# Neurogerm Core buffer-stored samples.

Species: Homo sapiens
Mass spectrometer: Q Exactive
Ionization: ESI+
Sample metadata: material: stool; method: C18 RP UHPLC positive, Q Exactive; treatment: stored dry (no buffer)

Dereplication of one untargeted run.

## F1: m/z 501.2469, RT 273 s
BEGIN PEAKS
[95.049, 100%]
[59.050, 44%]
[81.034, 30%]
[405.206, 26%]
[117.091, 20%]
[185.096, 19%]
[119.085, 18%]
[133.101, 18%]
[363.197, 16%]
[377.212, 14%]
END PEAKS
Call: C28H37O8+; most likely C28H36O8 as [M+H]+. No structure assigned. (p = 0.92).
Annotated peaks: m/z 59.050 C3H7O+; m/z 81.034 C5H5O+; m/z 95.049 C6H7O+; m/z 117.091 C6H13O2+; m/z 119.085 C9H11+; m/z 133.101 C10H13+; m/z 185.096 C13H13O+; m/z 363.197 C24H27O3+; m/z 377.212 C25H29O3+; m/z 405.206 C26H29O4+ (loss of C2H8O4)

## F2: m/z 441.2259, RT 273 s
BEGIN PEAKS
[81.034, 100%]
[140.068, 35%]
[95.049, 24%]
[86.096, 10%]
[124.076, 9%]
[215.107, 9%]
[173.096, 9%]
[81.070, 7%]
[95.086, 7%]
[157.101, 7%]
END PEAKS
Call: Composition C26H33O6+; not identified further. (p = 0.91).
Annotated peaks: m/z 81.034 C5H5O+; m/z 81.070 C6H9+; m/z 95.049 C6H7O+; m/z 95.086 C7H11+; m/z 157.101 C12H13+; m/z 173.096 C12H13O+; m/z 215.107 C14H15O2+

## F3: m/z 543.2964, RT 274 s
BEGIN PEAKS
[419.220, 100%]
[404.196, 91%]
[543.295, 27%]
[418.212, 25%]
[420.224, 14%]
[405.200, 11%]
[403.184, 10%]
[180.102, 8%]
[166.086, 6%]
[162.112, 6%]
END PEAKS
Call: No confident match or formula.

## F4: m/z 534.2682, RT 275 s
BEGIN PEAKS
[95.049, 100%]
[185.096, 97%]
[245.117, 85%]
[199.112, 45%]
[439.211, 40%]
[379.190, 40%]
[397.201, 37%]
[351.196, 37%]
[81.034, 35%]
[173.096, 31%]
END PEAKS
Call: C28H40NO9+; most likely C28H36O9 as [M+NH4]+. No structure assigned. (p = 0.92).
Annotated peaks: m/z 81.034 C5H5O+; m/z 95.049 C6H7O+; m/z 173.096 C12H13O+; m/z 185.096 C13H13O+; m/z 199.112 C14H15O+; m/z 245.117 C15H17O3+; m/z 351.196 C23H27O3+; m/z 397.201 C24H29O5+; m/z 439.211 C26H31O6+ (loss of C2H9NO3)

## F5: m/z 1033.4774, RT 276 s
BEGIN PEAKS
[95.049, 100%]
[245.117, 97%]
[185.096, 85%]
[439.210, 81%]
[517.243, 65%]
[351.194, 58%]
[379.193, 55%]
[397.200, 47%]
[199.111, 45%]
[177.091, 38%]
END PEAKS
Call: Composition C56H73O18+; not identified further. (p = 0.98).
Annotated peaks: m/z 95.049 C6H7O+; m/z 177.091 C11H13O2+; m/z 185.096 C13H13O+; m/z 199.111 C14H15O+; m/z 245.117 C15H17O3+; m/z 351.194 C23H27O3+; m/z 397.200 C24H29O5+; m/z 439.210 C26H31O6+; m/z 517.243 C28H37O9+

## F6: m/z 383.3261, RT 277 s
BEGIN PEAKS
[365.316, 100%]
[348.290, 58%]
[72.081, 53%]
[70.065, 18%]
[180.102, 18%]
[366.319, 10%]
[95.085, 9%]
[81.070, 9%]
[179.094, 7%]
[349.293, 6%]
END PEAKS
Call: C22H43N2O3+; most likely C22H42N2O3 as [M+H]+. No structure assigned. (p = 0.96).
Annotated peaks: m/z 70.065 C4H8N+; m/z 72.081 C4H10N+; m/z 81.070 C6H9+; m/z 95.085 C7H11+; m/z 180.102 C10H14NO2+; m/z 348.290 C22H38NO2+ (loss of H2O + NH3); m/z 365.316 C22H41N2O2+ (loss of H2O)

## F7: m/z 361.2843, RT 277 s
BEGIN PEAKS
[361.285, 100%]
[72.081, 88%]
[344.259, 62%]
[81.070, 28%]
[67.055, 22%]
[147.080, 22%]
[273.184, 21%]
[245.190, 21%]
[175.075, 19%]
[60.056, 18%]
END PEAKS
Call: Composition C22H37N2O2+; not identified further. (p = 0.99).
Annotated peaks: m/z 67.055 C5H7+; m/z 72.081 C4H10N+; m/z 81.070 C6H9+; m/z 147.080 C10H11O+; m/z 175.075 C11H11O2+; m/z 245.190 C17H25O+; m/z 273.184 C18H25O2+ (loss of C4H12N2); m/z 344.259 C22H34NO2+ (loss of NH3); m/z 361.285 precursor

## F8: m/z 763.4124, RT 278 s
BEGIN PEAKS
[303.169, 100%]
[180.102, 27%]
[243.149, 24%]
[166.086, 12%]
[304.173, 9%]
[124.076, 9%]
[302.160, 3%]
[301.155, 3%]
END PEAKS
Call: Unknown.

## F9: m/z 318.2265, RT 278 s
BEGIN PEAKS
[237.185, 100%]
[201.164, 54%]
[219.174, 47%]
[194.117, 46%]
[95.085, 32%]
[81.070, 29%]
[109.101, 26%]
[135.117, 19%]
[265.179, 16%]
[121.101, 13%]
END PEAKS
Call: C16H32NO5+; most likely C16H28O5 as [M+NH4]+. No structure assigned. (p = 0.97).
Annotated peaks: m/z 81.070 C6H9+; m/z 95.085 C7H11+; m/z 109.101 C8H13+; m/z 121.101 C9H13+; m/z 135.117 C10H15+; m/z 201.164 C15H21+; m/z 219.174 C15H23O+ (loss of CH9NO4); m/z 237.185 C15H25O2+ (loss of CH7NO3); m/z 265.179 C16H25O3+ (loss of 2 H2O + NH3)

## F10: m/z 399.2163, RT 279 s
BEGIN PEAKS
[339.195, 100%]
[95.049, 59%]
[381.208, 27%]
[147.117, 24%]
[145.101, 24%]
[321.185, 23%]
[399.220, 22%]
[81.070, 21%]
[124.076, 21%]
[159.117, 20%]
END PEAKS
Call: Formula only (level 4): ion C24H31O5+; adduct uncertain.
Annotated peaks: m/z 81.070 C6H9+; m/z 95.049 C6H7O+; m/z 145.101 C11H13+; m/z 147.117 C11H15+; m/z 159.117 C12H15+; m/z 321.185 C22H25O2+ (loss of C2H6O3); m/z 339.195 C22H27O3+ (loss of C2H4O2); m/z 381.208 C24H29O4+ (loss of H2O); m/z 399.220 precursor

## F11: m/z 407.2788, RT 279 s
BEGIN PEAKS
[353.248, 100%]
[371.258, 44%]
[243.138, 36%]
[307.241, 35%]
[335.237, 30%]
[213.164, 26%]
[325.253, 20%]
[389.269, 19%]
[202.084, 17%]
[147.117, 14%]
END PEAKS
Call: [M+H]+, C24H38O5, CC(CCC(=O)O)C1CCC2C3C(O)CC4CC(O)CCC4(C)C3CC(=O)C12C, 3-alpha-7-beta-12-keto [level 2].
Annotated peaks: m/z 147.117 C11H15+; m/z 213.164 C16H21+; m/z 307.241 C23H31+; m/z 325.253 C23H33O+ (loss of CH6O4); m/z 335.237 C24H31O+ (loss of H8O4); m/z 353.248 C24H33O2+ (loss of 3 H2O); m/z 371.258 C24H35O3+ (loss of 2 H2O); m/z 389.269 C24H37O4+ (loss of H2O)

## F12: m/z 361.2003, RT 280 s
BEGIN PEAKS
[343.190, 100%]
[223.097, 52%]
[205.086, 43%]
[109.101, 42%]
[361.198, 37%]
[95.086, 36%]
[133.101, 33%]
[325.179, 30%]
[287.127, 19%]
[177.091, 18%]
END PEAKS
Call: Composition C21H29O5+; not identified further. (p = 1.00).
Annotated peaks: m/z 95.086 C7H11+; m/z 109.101 C8H13+; m/z 133.101 C10H13+; m/z 177.091 C11H13O2+; m/z 205.086 C12H13O3+; m/z 223.097 C12H15O4+; m/z 287.127 C17H19O4+ (loss of C4H10O); m/z 325.179 C21H25O3+ (loss of 2 H2O); m/z 343.190 C21H27O4+ (loss of H2O); m/z 361.198 precursor

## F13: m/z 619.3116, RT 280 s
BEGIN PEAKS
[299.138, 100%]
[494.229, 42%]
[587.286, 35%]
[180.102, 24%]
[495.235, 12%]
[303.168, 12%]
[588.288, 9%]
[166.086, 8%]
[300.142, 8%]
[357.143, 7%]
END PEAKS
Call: C34H43N4O7+; most likely C34H42N4O7 as [M+H]+. No structure assigned. (p = 0.95).
Annotated peaks: m/z 166.086 C9H12NO2+; m/z 180.102 C10H14NO2+; m/z 299.138 C17H19N2O3+; m/z 357.143 C19H21N2O5+; m/z 494.229 C27H32N3O6+; m/z 587.286 C33H39N4O6+ (loss of CH4O)
Ranked candidates for C34H42N4O7 [M+H]+: CCC1=C(C)C(C=c2[nH]c(=Cc3[nH]c(C=C4NC(=O)C(C)C4C(C)OC)c(C)c3CCC(=O)O)c(CCC(=O)O)c2C)=NC1=O 0.40; not listed 0.60

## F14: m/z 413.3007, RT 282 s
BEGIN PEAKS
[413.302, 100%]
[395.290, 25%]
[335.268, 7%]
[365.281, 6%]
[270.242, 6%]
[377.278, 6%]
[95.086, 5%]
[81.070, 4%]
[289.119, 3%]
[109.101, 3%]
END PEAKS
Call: Ion formula probably C22H41N2O5+. (p = 0.77).
Annotated peaks: m/z 81.070 C6H9+; m/z 95.086 C7H11+; m/z 109.101 C8H13+; m/z 270.242 C16H32NO2+; m/z 335.268 C20H35N2O2+ (loss of C2H6O3); m/z 365.281 C21H37N2O3+ (loss of CH4O2); m/z 377.278 C22H37N2O3+ (loss of 2 H2O); m/z 395.290 C22H39N2O4+ (loss of H2O); m/z 413.302 precursor
Ranked candidates for C22H37NO5 [M+NH4]+: CC1(CO)C(O)CCC2(C)C1CCC1CC3CC12CCC3(O)COC(=O)CN 0.32; not listed 0.68

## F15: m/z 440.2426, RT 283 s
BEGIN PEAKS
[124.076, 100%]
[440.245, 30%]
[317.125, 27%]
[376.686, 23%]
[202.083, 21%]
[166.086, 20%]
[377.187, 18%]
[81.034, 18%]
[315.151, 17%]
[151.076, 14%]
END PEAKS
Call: Composition C26H34NO5+; not identified further. This ion alone may not settle the call. (p = 0.92).
Annotated peaks: m/z 81.034 C5H5O+; m/z 124.076 C7H10NO+; m/z 151.076 C9H11O2+; m/z 166.086 C9H12NO2+; m/z 317.125 C17H19NO5+•; m/z 440.245 precursor

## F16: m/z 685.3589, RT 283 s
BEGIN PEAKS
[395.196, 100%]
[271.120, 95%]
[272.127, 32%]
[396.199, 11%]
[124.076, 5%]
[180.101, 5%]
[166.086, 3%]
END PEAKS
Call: Unassigned.

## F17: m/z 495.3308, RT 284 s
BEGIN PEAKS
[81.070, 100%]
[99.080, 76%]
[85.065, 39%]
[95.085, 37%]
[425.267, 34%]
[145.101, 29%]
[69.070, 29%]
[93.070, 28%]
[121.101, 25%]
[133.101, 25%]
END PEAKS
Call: Composition C28H47O7+; not identified further. (p = 0.99).
Annotated peaks: m/z 69.070 C5H9+; m/z 81.070 C6H9+; m/z 85.065 C5H9O+; m/z 93.070 C7H9+; m/z 95.085 C7H11+; m/z 99.080 C6H11O+; m/z 121.101 C9H13+; m/z 133.101 C10H13+; m/z 145.101 C11H13+; m/z 425.267 C27H37O4+ (loss of CH10O3)
Ranked candidates for C28H46O7 [M+H]+: Pladienolide A, CCC(O)C(C)C1OC1CC(C)C=CC=C(C)C1OC(=O)CC(O)CCC(C)(O)C(O)C=CC1C 0.10; CCC(O)C(C)C1OC1CC(C)C=CC=CC1OC(=O)C(C)C(O)CCC(C)(O)C(O)C=CC1C 0.07; CCC(O)C(C)C1OC1CC(C)(O)C=CC=C(C)C1OC(=O)CC(O)CCC(C)(O)CC=CC1C 0.04; CCC(O)C(C)C1OC1CC(C)C=CC=C(C)C1OC(=O)CC(O)CCC(C)(O)CCC(=O)C1C 0.03; not listed 0.76

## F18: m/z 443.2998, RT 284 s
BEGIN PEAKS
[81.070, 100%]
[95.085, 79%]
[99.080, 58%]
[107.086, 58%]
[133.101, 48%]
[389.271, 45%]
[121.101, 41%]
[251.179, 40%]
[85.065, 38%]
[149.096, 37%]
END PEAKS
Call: Formula C24H42O7 ([M+H]+), rings plus double bonds: 4. No structure assigned.
Annotated peaks: m/z 81.070 C6H9+; m/z 85.065 C5H9O+; m/z 95.085 C7H11+; m/z 99.080 C6H11O+; m/z 107.086 C8H11+; m/z 121.101 C9H13+; m/z 133.101 C10H13+; m/z 149.096 C10H13O+

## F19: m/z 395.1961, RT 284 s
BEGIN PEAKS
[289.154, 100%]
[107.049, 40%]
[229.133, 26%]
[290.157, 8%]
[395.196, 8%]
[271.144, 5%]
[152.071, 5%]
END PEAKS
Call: C23H27N2O4+; most likely C23H26N2O4 as [M+H]+. No structure assigned. (p = 0.98).
Annotated peaks: m/z 107.049 C7H7O+; m/z 152.071 C8H10NO2+; m/z 229.133 C14H17N2O+; m/z 271.144 C16H19N2O2+; m/z 289.154 C16H21N2O3+; m/z 395.196 precursor

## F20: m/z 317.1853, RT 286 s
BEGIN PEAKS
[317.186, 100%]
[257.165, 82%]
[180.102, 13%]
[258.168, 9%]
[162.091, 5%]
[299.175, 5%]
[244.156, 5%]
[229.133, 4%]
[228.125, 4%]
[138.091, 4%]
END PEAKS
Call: C18H25N2O3+; most likely C18H24N2O3 as [M+H]+. No structure assigned. (p = 0.98).
Annotated peaks: m/z 138.091 C8H12NO+; m/z 162.091 C10H12NO+; m/z 180.102 C10H14NO2+; m/z 229.133 C14H17N2O+ (loss of C4H8O2); m/z 257.165 C16H21N2O+ (loss of C2H4O2); m/z 299.175 C18H23N2O2+ (loss of H2O); m/z 317.186 precursor
